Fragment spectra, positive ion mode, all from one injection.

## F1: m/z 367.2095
moz 81.0702 rel_int 83 annotation C6H9+
moz 95.0856 rel_int 74 annotation C7H11+
moz 107.0857 rel_int 90 annotation C8H11+
moz 109.1013 rel_int 100 annotation C8H13+
moz 119.0857 rel_int 46 annotation C9H11+
moz 121.1012 rel_int 66 annotation C9H13+
moz 123.0808 rel_int 54 annotation C8H11O+
moz 123.1172 rel_int 57 annotation C9H15+
moz 133.1014 rel_int 76 annotation C10H13+
moz 135.1170 rel_int 46 annotation C10H15+
moz 143.1069 rel_int 82 annotation C8H15O2+
moz 144.1104 rel_int 92
moz 145.1108 rel_int 52
moz 147.1169 rel_int 45 annotation C11H15+
moz 153.0910 rel_int 51 annotation C9H13O2+
moz 227.1273 rel_int 55 annotation C12H19O4+
moz 275.2015 rel_int 59 annotation C18H27O2+
moz 317.2123 rel_int 64
Assignment: Composition C18H32NaO6+; not identified further. Another ion of the same compound would help confirm this. Observed at 10.5 min.

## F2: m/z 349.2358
moz 81.0701 rel_int 8 annotation C6H9+
moz 83.0494 rel_int 7 annotation C5H7O+
moz 93.0700 rel_int 7 annotation C7H9+
moz 95.0856 rel_int 7 annotation C7H11+
moz 107.0856 rel_int 9 annotation C8H11+
moz 109.1014 rel_int 31 annotation C8H13+
moz 119.0858 rel_int 9 annotation C9H11+
moz 123.1169 rel_int 9 annotation C9H15+
moz 133.1013 rel_int 17 annotation C10H13+
moz 135.1170 rel_int 8 annotation C10H15+
moz 147.0805 rel_int 7 annotation C10H11O+
moz 151.1119 rel_int 7 annotation C10H15O+
moz 161.0964 rel_int 22 annotation C11H13O+
moz 189.0912 rel_int 13 annotation C12H13O2+
moz 207.1014 rel_int 8 annotation C12H15O3+
moz 225.1121 rel_int 12 annotation C12H17O4+
moz 331.2271 rel_int 6 annotation C21H31O3+
moz 349.2359 rel_int 100 annotation precursor
Assignment: Composition C21H33O4+; not identified further. Observed at 10.4 min.

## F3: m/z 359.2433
moz 81.0702 rel_int 7 annotation C6H9+
moz 83.0494 rel_int 14 annotation C5H7O+
moz 83.0857 rel_int 6 annotation C6H11+
moz 95.0856 rel_int 8 annotation C7H11+
moz 97.0650 rel_int 12 annotation C6H9O+
moz 101.0599 rel_int 23 annotation C5H9O2+
moz 107.0857 rel_int 8 annotation C8H11+
moz 109.1015 rel_int 6 annotation C8H13+
moz 111.0442 rel_int 100 annotation C6H7O2+
moz 111.0804 rel_int 5 annotation C7H11O+
moz 115.0756 rel_int 45 annotation C6H11O2+
moz 121.1013 rel_int 8 annotation C9H13+
moz 129.0548 rel_int 41 annotation C6H9O3+
moz 143.0705 rel_int 43 annotation C7H11O3+
moz 147.0654 rel_int 11 annotation C6H11O4+
moz 161.0812 rel_int 36 annotation C7H13O4+
moz 163.1484 rel_int 19 annotation C12H19+
moz 181.1590 rel_int 15 annotation C12H21O+
Assignment: C19H35O6+; most likely C19H34O6 as [M+H]+. No structure assigned. Observed at 10.2 min.

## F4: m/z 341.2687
moz 81.0701 rel_int 31 annotation C6H9+
moz 83.0857 rel_int 13 annotation C6H11+
moz 93.0701 rel_int 14 annotation C7H9+
moz 95.0856 rel_int 39 annotation C7H11+
moz 107.0855 rel_int 16 annotation C8H11+
moz 109.1013 rel_int 43 annotation C8H13+
moz 119.0856 rel_int 10 annotation C9H11+
moz 121.1013 rel_int 21 annotation C9H13+
moz 123.1168 rel_int 15 annotation C9H15+
moz 133.1012 rel_int 12 annotation C10H13+
moz 135.1169 rel_int 22 annotation C10H15+
moz 149.1327 rel_int 25 annotation C11H17+
moz 163.1484 rel_int 16 annotation C12H19+
moz 245.2262 rel_int 12 annotation C18H29+
moz 263.2368 rel_int 14 annotation C18H31O+
moz 277.2520 rel_int 29 annotation C19H33O+
moz 291.2320 rel_int 11 annotation C19H31O2+
moz 305.2471 rel_int 100 annotation C20H33O2+
Assignment: Composition C20H37O4+; not identified further. Observed at 10.5 min.

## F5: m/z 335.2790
moz 85.1014 rel_int 25
moz 89.0599 rel_int 100
moz 107.0704 rel_int 6 annotation C4H11O3+
moz 133.0860 rel_int 38
moz 151.0967 rel_int 5 annotation C6H15O4+
moz 177.1126 rel_int 7
moz 195.1228 rel_int 21 annotation C8H19O5+
moz 335.2805 rel_int 8 annotation precursor
Assignment: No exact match. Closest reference: Tetraethyleneglycol monobutyl ether, CCCCOCCOCCOCCOCCO ([M+H]+ 251.1853), shifted by +84.0939 (+C6H12). (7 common, 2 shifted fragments) So [M+H]+ of C18H38O5. The formula is firmer than the structure. Observed at 10.4 min.

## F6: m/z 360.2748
moz 81.0701 rel_int 38 annotation C6H9+
moz 95.0857 rel_int 40 annotation C7H11+
moz 109.1013 rel_int 35 annotation C8H13+
moz 121.1013 rel_int 21 annotation C9H13+
moz 123.1169 rel_int 18 annotation C9H15+
moz 133.1014 rel_int 15 annotation C10H13+
moz 135.1170 rel_int 25 annotation C10H15+
moz 137.0963 rel_int 13 annotation C9H13O+
moz 151.1120 rel_int 15 annotation C10H15O+
moz 153.0912 rel_int 20 annotation C9H13O2+
moz 163.0755 rel_int 33 annotation C10H11O2+
moz 215.1800 rel_int 53 annotation C16H23+
moz 233.1902 rel_int 49 annotation C16H25O+
moz 251.2007 rel_int 12 annotation C16H27O2+
moz 261.1848 rel_int 30 annotation C17H25O2+
moz 265.2162 rel_int 100 annotation C17H29O2+
moz 279.1953 rel_int 48 annotation C17H27O3+
moz 311.2213 rel_int 39 annotation C18H31O4+
Assignment: C19H38NO5+; most likely C19H34O5 as [M+NH4]+. No structure assigned. Observed at 10.5 min.

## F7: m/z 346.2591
moz 81.0701 rel_int 35 annotation C6H9+
moz 95.0857 rel_int 40 annotation C7H11+
moz 97.1013 rel_int 11 annotation C7H13+
moz 109.1013 rel_int 28 annotation C8H13+
moz 119.0858 rel_int 11 annotation C9H11+
moz 121.1013 rel_int 30 annotation C9H13+
moz 123.1170 rel_int 15 annotation C9H15+
moz 133.1011 rel_int 12 annotation C10H13+
moz 135.1170 rel_int 28 annotation C10H15+
moz 137.0964 rel_int 14 annotation C9H13O+
moz 201.1639 rel_int 74 annotation C15H21+
moz 203.1798 rel_int 12 annotation C15H23+
moz 219.1748 rel_int 74 annotation C15H23O+
moz 221.1903 rel_int 13 annotation C15H25O+
moz 247.1691 rel_int 12 annotation C16H23O2+
moz 251.2007 rel_int 100 annotation C16H27O2+
moz 265.1796 rel_int 14 annotation C16H25O3+
moz 297.2069 rel_int 17 annotation C17H29O4+
Assignment: Composition C18H36NO5+; not identified further. Observed at 10.3 min.

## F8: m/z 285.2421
moz 81.0701 rel_int 70 annotation C6H9+
moz 83.0858 rel_int 71 annotation C6H11+
moz 85.0650 rel_int 28 annotation C5H9O+
moz 95.0856 rel_int 100 annotation C7H11+
moz 97.1013 rel_int 80 annotation C7H13+
moz 107.0856 rel_int 19 annotation C8H11+
moz 109.1013 rel_int 83 annotation C8H13+
moz 111.1169 rel_int 39 annotation C8H15+
moz 121.1013 rel_int 29 annotation C9H13+
moz 123.1169 rel_int 40 annotation C9H15+
moz 133.1013 rel_int 20 annotation C10H13+
moz 135.1169 rel_int 35 annotation C10H15+
moz 147.1169 rel_int 23 annotation C11H15+
moz 149.1327 rel_int 28 annotation C11H17+
moz 221.2267 rel_int 20
moz 231.2110 rel_int 35 annotation C17H27+
moz 249.2214 rel_int 38 annotation C17H29O+
moz 285.2434 rel_int 83 annotation precursor
Assignment: Level 3: related to the [M+H]+ ion of 16-hydroxypalmitic acid, O=C(O)CCCCCCCCCCCCCCCO, with +C (+12.0000 Da). (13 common, 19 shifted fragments) Formula C17H32O3, [M+H]+. The scaffold is a hypothesis. Observed at 10.5 min.

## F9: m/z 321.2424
moz 81.0702 rel_int 31 annotation C6H9+
moz 93.0700 rel_int 25 annotation C7H9+
moz 95.0857 rel_int 39 annotation C7H11+
moz 107.0857 rel_int 46 annotation C8H11+
moz 109.1014 rel_int 58 annotation C8H13+
moz 119.0857 rel_int 17 annotation C9H11+
moz 121.1014 rel_int 36 annotation C9H13+
moz 123.1170 rel_int 42 annotation C9H15+
moz 133.1012 rel_int 20 annotation C10H13+
moz 135.1170 rel_int 22 annotation C10H15+
moz 147.1171 rel_int 26 annotation C11H15+
moz 149.1327 rel_int 100 annotation C11H17+
moz 159.1171 rel_int 21 annotation C12H15+
moz 257.2263 rel_int 22 annotation C19H29+
moz 285.2211 rel_int 35 annotation C20H29O+
moz 289.2278 rel_int 18
moz 303.2312 rel_int 94 annotation C20H31O2+
moz 321.2436 rel_int 40 annotation precursor
Assignment: C20H33O3+; most likely C20H32O3 as [M+H]+. No structure assigned. Likely class: Prenol lipids. Observed at 10.2 min.

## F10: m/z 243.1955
moz 81.0702 rel_int 25 annotation C6H9+
moz 83.0858 rel_int 32 annotation C6H11+
moz 93.0700 rel_int 6 annotation C7H9+
moz 95.0856 rel_int 55 annotation C7H11+
moz 97.1013 rel_int 9 annotation C7H13+
moz 101.0962 rel_int 5 annotation C6H13O+
moz 109.1013 rel_int 44 annotation C8H13+
moz 111.0806 rel_int 6 annotation C7H11O+
moz 119.0857 rel_int 5 annotation C9H11+
moz 123.1169 rel_int 9 annotation C9H15+
moz 133.1013 rel_int 5 annotation C10H13+
moz 135.1169 rel_int 10
moz 147.1169 rel_int 5 annotation C11H15+
moz 165.1640 rel_int 22 annotation C12H21+
moz 175.1483 rel_int 22 annotation C13H19+
moz 183.1745 rel_int 7 annotation C12H23O+
moz 211.1693 rel_int 6 annotation C13H23O2+
moz 229.1801 rel_int 100 annotation C13H25O3+
Assignment: C14H27O3+; most likely C14H26O3 as [M+H]+. No structure assigned. Observed at 10.2 min.
Candidates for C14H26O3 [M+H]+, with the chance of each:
- 0.14 methyl 11-oxotridecanoate, CCC(=O)CCCCCCCCCC(=O)OC
- 0.86 none of these

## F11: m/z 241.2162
moz 81.0702 rel_int 23 annotation C6H9+
moz 83.0858 rel_int 13 annotation C6H11+
moz 85.0651 rel_int 9 annotation C5H9O+
moz 93.0701 rel_int 12 annotation C7H9+
moz 95.0857 rel_int 38 annotation C7H11+
moz 97.1013 rel_int 13 annotation C7H13+
moz 107.0857 rel_int 13 annotation C8H11+
moz 109.1013 rel_int 29 annotation C8H13+
moz 111.1170 rel_int 6 annotation C8H15+
moz 121.1013 rel_int 17 annotation C9H13+
moz 123.1170 rel_int 10 annotation C9H15+
moz 135.1170 rel_int 21
moz 149.1328 rel_int 16
moz 191.1796 rel_int 16 annotation C14H23+
moz 200.2011 rel_int 8
moz 205.1954 rel_int 9 annotation C15H25+
moz 209.1904 rel_int 7 annotation C14H25O+
moz 241.2165 rel_int 100 annotation precursor
Assignment: C15H29O2+; most likely C15H28O2 as [M+H]+. No structure assigned. Observed at 10.4 min.

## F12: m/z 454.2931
moz 81.0703 rel_int 16 annotation C6H9+
moz 83.0858 rel_int 16 annotation C6H11+
moz 93.0701 rel_int 10 annotation C7H9+
moz 95.0857 rel_int 23 annotation C7H11+
moz 97.0651 rel_int 16 annotation C6H9O+
moz 107.0858 rel_int 12 annotation C8H11+
moz 109.0650 rel_int 10 annotation C7H9O+
moz 109.1015 rel_int 16 annotation C8H13+
moz 111.0807 rel_int 22 annotation C7H11O+
moz 113.0961 rel_int 20 annotation C7H13O+
moz 119.0861 rel_int 14 annotation C9H11+
moz 121.1013 rel_int 10 annotation C9H13+
moz 143.0707 rel_int 14 annotation C7H11O3+
moz 155.1070 rel_int 60 annotation C9H15O2+
moz 249.0891 rel_int 36 annotation C10H18O5P+
moz 263.1044 rel_int 44
moz 282.2791 rel_int 75 annotation C18H36NO+
moz 313.2735 rel_int 100 annotation C19H37O3+
Assignment: lysophosphatidylethanolamine; LPE 16:0; C21H44NO7P; [M+H]+. Branching and the place of the chain on the backbone are not determined. Observed at 10.2 min.

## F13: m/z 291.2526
moz 85.1013 rel_int 26 annotation C6H13+
moz 89.0598 rel_int 100
moz 107.0703 rel_int 5 annotation C4H11O3+
moz 133.0860 rel_int 20
moz 151.0966 rel_int 33 annotation C6H15O4+
Assignment: C16H35O4+; most likely C16H34O4 as [M+H]+. No structure assigned. Likely class: Organooxygen compounds. Observed at 10.4 min.
Candidates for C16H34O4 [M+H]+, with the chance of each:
- 0.30 2-[2-(2-decoxyethoxy)ethoxy]ethanol, CCCCCCCCCCOCCOCCOCCO
- 0.16 2-[2-[2-(8-methylnonoxy)ethoxy]ethoxy]ethanol, CC(C)CCCCCCCOCCOCCOCCO
- 0.06 2-[2-[2-(7-methylnonoxy)ethoxy]ethoxy]ethanol, CCC(C)CCCCCCOCCOCCOCCO
- 0.06 2-[2-[2-(3-methylnonoxy)ethoxy]ethoxy]ethanol, CCCCCCC(C)CCOCCOCCOCCO
- 0.42 none of these

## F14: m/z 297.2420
moz 81.0701 rel_int 13 annotation C6H9+
moz 95.0857 rel_int 31 annotation C7H11+
moz 107.0857 rel_int 14 annotation C8H11+
moz 109.1013 rel_int 84 annotation C8H13+
moz 111.0806 rel_int 12 annotation C7H11O+
moz 121.1013 rel_int 20 annotation C9H13+
moz 123.1169 rel_int 24 annotation C9H15+
moz 135.1169 rel_int 15 annotation C10H15+
moz 137.0963 rel_int 39 annotation C9H13O+
moz 137.1326 rel_int 13 annotation C10H17+
moz 139.1118 rel_int 17 annotation C9H15O+
moz 149.1327 rel_int 38 annotation C11H17+
moz 151.1483 rel_int 12 annotation C11H19+
moz 203.1797 rel_int 16 annotation C15H23+
moz 233.2266 rel_int 19 annotation C17H29+
moz 243.2110 rel_int 12 annotation C18H27+
moz 261.2213 rel_int 19 annotation C18H29O+
moz 279.2317 rel_int 100 annotation C18H31O2+
Assignment: C18H33O3+; most likely C18H32O3 as [M+H]+. No structure assigned. Observed at 10.2 min.

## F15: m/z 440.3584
moz 85.1014 rel_int 24 annotation C6H13+
moz 89.0599 rel_int 100 annotation C4H9O2+
moz 133.0860 rel_int 52 annotation C6H13O3+
moz 177.1124 rel_int 17 annotation C8H17O4+
moz 229.2164 rel_int 10 annotation C14H29O2+
moz 273.2421 rel_int 4
moz 283.1748 rel_int 16 annotation C12H27O7+
moz 423.3320 rel_int 28 annotation C22H47O7+
Assignment: C22H50NO7+; most likely C22H46O7 as [M+NH4]+. No structure assigned. Likely class: Organooxygen compounds. Observed at 10.3 min.
Candidates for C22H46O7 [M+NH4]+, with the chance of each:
- 0.45 CCCCCCCCCCOCCOCCOCCOCCOCCOCCO
- 0.06 CC(C)CCCCCCCOCCOCCOCCOCCOCCOCCO
- 0.49 none of these

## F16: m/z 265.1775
moz 81.0702 rel_int 23 annotation C6H9+
moz 95.0856 rel_int 34 annotation C7H11+
moz 107.0857 rel_int 28 annotation C8H11+
moz 109.1014 rel_int 22 annotation C8H13+
moz 119.0858 rel_int 20 annotation C9H11+
moz 121.1014 rel_int 25 annotation C9H13+
moz 131.0859 rel_int 20 annotation C10H11+
moz 133.1013 rel_int 21 annotation C10H13+
moz 145.1014 rel_int 24 annotation C11H13+
moz 147.1170 rel_int 33 annotation C11H15+
moz 159.1171 rel_int 100 annotation C12H15+
moz 173.1327 rel_int 57 annotation C13H17+
moz 187.1483 rel_int 28 annotation C14H19+
moz 189.1640 rel_int 47 annotation C14H21+
moz 229.1954 rel_int 94
moz 233.1539 rel_int 70
moz 247.2061 rel_int 36
moz 265.1788 rel_int 63 annotation precursor
Assignment: C14H26NaO3+; most likely C14H26O3 as [M+Na]+. No structure assigned. Another ion of the same compound would help confirm this. Observed at 10.2 min.

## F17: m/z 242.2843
moz 81.0702 rel_int 2
moz 82.0735 rel_int 1
moz 83.0858 rel_int 1 annotation C6H11+
moz 85.1014 rel_int 11 annotation C6H13+
moz 95.0856 rel_int 2
moz 96.0889 rel_int 1
moz 97.1012 rel_int 1 annotation C7H13+
moz 107.0853 rel_int 1
moz 109.1013 rel_int 2
moz 110.1047 rel_int 2
moz 122.1046 rel_int 1
moz 124.1203 rel_int 1
moz 136.1204 rel_int 1
moz 150.1363 rel_int 1
moz 206.1983 rel_int 1
moz 242.2844 rel_int 100 annotation precursor
Assignment: Composition C16H36N+; not identified further. Observed at 10.3 min.

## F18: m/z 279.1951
moz 145.1013 rel_int 19 annotation C11H13+
moz 159.1170 rel_int 18 annotation C12H15+
moz 191.1067 rel_int 13 annotation C12H15O2+
moz 201.1639 rel_int 22 annotation C15H21+
moz 205.1225 rel_int 8 annotation C13H17O2+
moz 219.1745 rel_int 6 annotation C15H23O+
moz 247.1693 rel_int 100 annotation C16H23O2+
moz 279.1961 rel_int 6 annotation precursor
Assignment: Composition C17H27O3+; not identified further. Observed at 10.3 min.

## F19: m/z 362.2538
moz 83.0493 rel_int 12 annotation C5H7O+
moz 97.0649 rel_int 11 annotation C6H9O+
moz 101.0598 rel_int 18 annotation C5H9O2+
moz 111.0441 rel_int 100 annotation C6H7O2+
moz 115.0754 rel_int 38 annotation C6H11O2+
moz 129.0547 rel_int 37 annotation C6H9O3+
moz 135.1169 rel_int 19 annotation C10H15+
moz 143.0704 rel_int 56 annotation C7H11O3+
moz 147.0653 rel_int 10 annotation C6H11O4+
moz 153.1275 rel_int 36 annotation C10H17O+
moz 161.0810 rel_int 45 annotation C7H13O4+
moz 185.1537 rel_int 26 annotation C11H21O2+
moz 203.1643 rel_int 5 annotation C11H23O3+
moz 281.1744 rel_int 14 annotation C16H25O4+
moz 295.1902 rel_int 7 annotation C17H27O4+
moz 299.1847 rel_int 7 annotation C16H27O5+
moz 313.2007 rel_int 8 annotation C17H29O5+
moz 331.2115 rel_int 19 annotation C17H31O6+
Assignment: Composition C18H36NO6+; not identified further. Likely class: Fatty Acyls. Observed at 10.4 min.

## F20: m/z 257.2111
moz 81.0701 rel_int 34 annotation C6H9+
moz 83.0857 rel_int 34 annotation C6H11+
moz 93.0700 rel_int 5 annotation C7H9+
moz 95.0856 rel_int 62 annotation C7H11+
moz 97.1013 rel_int 26 annotation C7H13+
moz 107.0856 rel_int 11 annotation C8H11+
moz 109.1013 rel_int 49 annotation C8H13+
moz 111.0806 rel_int 6 annotation C7H11O+
moz 123.1169 rel_int 27 annotation C9H15+
moz 133.1012 rel_int 9 annotation C10H13+
moz 147.1169 rel_int 7
moz 149.1327 rel_int 5
moz 179.1796 rel_int 20 annotation C13H23+
moz 189.1639 rel_int 27 annotation C14H21+
moz 197.1901 rel_int 8 annotation C13H25O+
moz 207.1745 rel_int 9 annotation C14H23O+
moz 225.1853 rel_int 7 annotation C14H25O2+
moz 243.1956 rel_int 100 annotation C14H27O3+
Assignment: Composition C15H29O3+; not identified further. Observed at 10.5 min.

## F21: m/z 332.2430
moz 91.0543 rel_int 100 annotation C7H7+
moz 95.0857 rel_int 5 annotation C7H11+
moz 111.0442 rel_int 13 annotation C6H7O2+
moz 119.0856 rel_int 5 annotation C9H11+
moz 195.1745 rel_int 21 annotation C13H23O+
moz 223.1693 rel_int 10 annotation C14H23O2+
moz 240.2687 rel_int 61
moz 251.1641 rel_int 26 annotation C15H23O3+
moz 269.1747 rel_int 89 annotation C15H25O4+
moz 283.1905 rel_int 18 annotation C16H27O4+
Assignment: Composition C17H34NO5+; not identified further. Observed at 10.3 min.

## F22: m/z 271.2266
moz 81.0702 rel_int 59 annotation C6H9+
moz 83.0858 rel_int 50 annotation C6H11+
moz 93.0700 rel_int 14 annotation C7H9+
moz 95.0857 rel_int 100 annotation C7H11+
moz 97.1013 rel_int 38 annotation C7H13+
moz 109.1013 rel_int 68 annotation C8H13+
moz 111.1170 rel_int 22 annotation C8H15+
moz 121.1013 rel_int 23 annotation C9H13+
moz 123.1169 rel_int 32 annotation C9H15+
moz 133.1013 rel_int 16 annotation C10H13+
moz 135.1169 rel_int 34 annotation C10H15+
moz 137.1326 rel_int 13 annotation C10H17+
moz 189.1640 rel_int 15 annotation C14H21+
moz 207.2109 rel_int 19 annotation C15H27+
moz 217.1954 rel_int 17 annotation C16H25+
moz 235.1695 rel_int 12
moz 235.2059 rel_int 19 annotation C16H27O+
moz 271.2266 rel_int 53 annotation precursor
Assignment: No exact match. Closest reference: Neodihydroprotolichesterinic acid, CC1C(=O)OC(CCCCCCCCCC(C)(C)C)C1C(=O)O ([M+H]+ 327.2530), shifted by -56.0262 (-C3H4O). (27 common, 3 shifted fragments) Formula C16H30O3, [M+H]+. The scaffold is a hypothesis. Observed at 10.3 min.

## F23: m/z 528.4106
moz 85.1014 rel_int 25 annotation C6H13+
moz 87.0442 rel_int 5 annotation C4H7O2+
moz 89.0599 rel_int 100 annotation C4H9O2+
moz 117.0910 rel_int 6 annotation C6H13O2+
moz 133.0861 rel_int 52 annotation C6H13O3+
moz 177.1124 rel_int 17 annotation C8H17O4+
moz 229.2165 rel_int 12 annotation C14H29O2+
moz 273.2427 rel_int 7 annotation C16H33O3+
moz 371.2276 rel_int 5 annotation C16H35O9+
moz 447.3465 rel_int 4
moz 511.3847 rel_int 13 annotation C26H55O9+
Assignment: C26H58NO9+; most likely C26H54O9 as [M+NH4]+. No structure assigned. Observed at 10.3 min.
Candidates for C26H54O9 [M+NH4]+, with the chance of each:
- 0.46 CCCCCCCCCCOCCOCCOCCOCCOCCOCCOCCOCCO
- 0.05 CC(C)CCCCCCCOCCOCCOCCOCCOCCOCCOCCOCCO
- 0.49 none of these

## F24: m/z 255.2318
moz 79.0545 rel_int 27 annotation C6H7+
moz 81.0702 rel_int 80 annotation C6H9+
moz 83.0858 rel_int 68 annotation C6H11+
moz 93.0700 rel_int 53 annotation C7H9+
moz 95.0857 rel_int 100 annotation C7H11+
moz 97.0650 rel_int 33 annotation C6H9O+
moz 97.1013 rel_int 68 annotation C7H13+
moz 107.0857 rel_int 63 annotation C8H11+
moz 109.1013 rel_int 48 annotation C8H13+
moz 111.0806 rel_int 30 annotation C7H11O+
moz 121.1013 rel_int 91 annotation C9H13+
moz 125.0963 rel_int 26 annotation C8H13O+
moz 135.1169 rel_int 75 annotation C10H15+
moz 139.1119 rel_int 26 annotation C9H15O+
moz 149.1327 rel_int 40
moz 163.1484 rel_int 31
moz 177.1640 rel_int 64 annotation C13H21+
moz 219.2111 rel_int 44 annotation C16H27+
Assignment: Composition C16H31O2+; not identified further. Likely class: Fatty Acyls. Observed at 10.2 min.

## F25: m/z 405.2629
moz 109.1013 rel_int 20 annotation C8H13+
moz 127.1119 rel_int 28 annotation C8H15O+
moz 149.0236 rel_int 100 annotation C8H5O3+
moz 167.0341 rel_int 11 annotation C8H7O4+
moz 405.2625 rel_int 44 annotation precursor
Assignment: C24H37O5+; most likely C24H36O5 as [M+H]+. No structure assigned. Likely class: Benzene and substituted derivatives. Observed at 10.5 min.
Candidates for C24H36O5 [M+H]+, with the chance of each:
- 0.07 2-O-octanoyl 1-O-octyl benzene-1,2-dicarboxylate, CCCCCCCCOC(=O)c1ccccc1C(=O)OC(=O)CCCCCCC
- 0.05 CCCCC(CC)COC(=O)c1ccccc1C(=O)OCC(CC)CCC(C)=O (in silico)
- 0.03 CCCCCCCCOC(=O)c1ccccc1C(=O)OCCCCCCCC=O (in silico)
- 0.85 none of these

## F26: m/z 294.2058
moz 149.0236 rel_int 5 annotation C8H5O3+
moz 150.0270 rel_int 4
moz 161.0963 rel_int 28 annotation C11H13O+
moz 165.0548 rel_int 15 annotation C9H9O3+
moz 175.1120 rel_int 8 annotation C12H15O+
moz 179.1068 rel_int 6 annotation C11H15O2+
moz 203.1068 rel_int 40
moz 221.1176 rel_int 100 annotation C13H17O3+
Assignment: Composition C17H28NO3+; not identified further. Observed at 10.4 min.

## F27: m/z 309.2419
moz 81.0701 rel_int 26 annotation C6H9+
moz 83.0858 rel_int 12 annotation C6H11+
moz 93.0700 rel_int 20 annotation C7H9+
moz 95.0493 rel_int 15 annotation C6H7O+
moz 95.0856 rel_int 29 annotation C7H11+
moz 107.0857 rel_int 21 annotation C8H11+
moz 109.0649 rel_int 13 annotation C7H9O+
moz 109.1013 rel_int 23 annotation C8H13+
moz 111.0442 rel_int 17 annotation C6H7O2+
moz 119.0856 rel_int 13 annotation C9H11+
moz 121.1012 rel_int 21 annotation C9H13+
moz 133.1014 rel_int 11 annotation C10H13+
moz 135.1170 rel_int 15 annotation C10H15+
moz 193.1225 rel_int 100 annotation C12H17O2+
moz 277.1791 rel_int 17
moz 291.1947 rel_int 29
moz 291.2309 rel_int 67
moz 309.2411 rel_int 58 annotation precursor
Assignment: Composition C19H33O3+; not identified further. Observed at 10.2 min.

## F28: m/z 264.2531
moz 85.1014 rel_int 27 annotation C6H13+
moz 89.0599 rel_int 74
moz 107.0704 rel_int 100 annotation C4H11O3+
moz 247.2270 rel_int 27 annotation C14H31O3+
Assignment: C14H34NO3+; most likely C14H30O3 as [M+NH4]+. No structure assigned. Likely class: Organooxygen compounds. Observed at 10.4 min.
Candidates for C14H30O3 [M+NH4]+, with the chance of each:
- 0.30 2-(2-decoxyethoxy)ethanol, CCCCCCCCCCOCCOCCO
- 0.07 2-[2-(8-methylnonoxy)ethoxy]ethanol, CC(C)CCCCCCCOCCOCCO
- 0.63 none of these

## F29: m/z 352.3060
moz 85.1013 rel_int 23 annotation C6H13+
moz 89.0598 rel_int 100
moz 107.0703 rel_int 6 annotation C4H11O3+
moz 133.0860 rel_int 42
moz 151.0966 rel_int 6 annotation C6H15O4+
moz 177.1123 rel_int 11
moz 195.1228 rel_int 40 annotation C8H19O5+
moz 229.2163 rel_int 5
moz 335.2791 rel_int 49 annotation C18H39O5+
Assignment: C18H42NO5+; most likely C18H38O5 as [M+NH4]+. No structure assigned. Likely class: Organooxygen compounds. Observed at 10.3 min.
Candidates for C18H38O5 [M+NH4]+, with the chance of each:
- 0.37 2-[2-[2-(2-decoxyethoxy)ethoxy]ethoxy]ethanol, CCCCCCCCCCOCCOCCOCCOCCO
- 0.05 2-[2-[2-[2-(8-methylnonoxy)ethoxy]ethoxy]ethoxy]ethanol, CC(C)CCCCCCCOCCOCCOCCOCCO
- 0.58 none of these

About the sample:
Source given for the study: environmental samples
Mass spectrometer: Q-Exactive
Study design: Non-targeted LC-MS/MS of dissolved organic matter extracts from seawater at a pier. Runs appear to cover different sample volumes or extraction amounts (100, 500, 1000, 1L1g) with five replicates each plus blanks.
Preparation in this study: Dissolved organic matter extracts analysed by untargeted LC-MS/MS on a Q-Exactive instrument.
Material: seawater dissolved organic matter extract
Method: Q-Exactive LC-MS/MS
Dataset: DOM Scripps Pier - 02162016
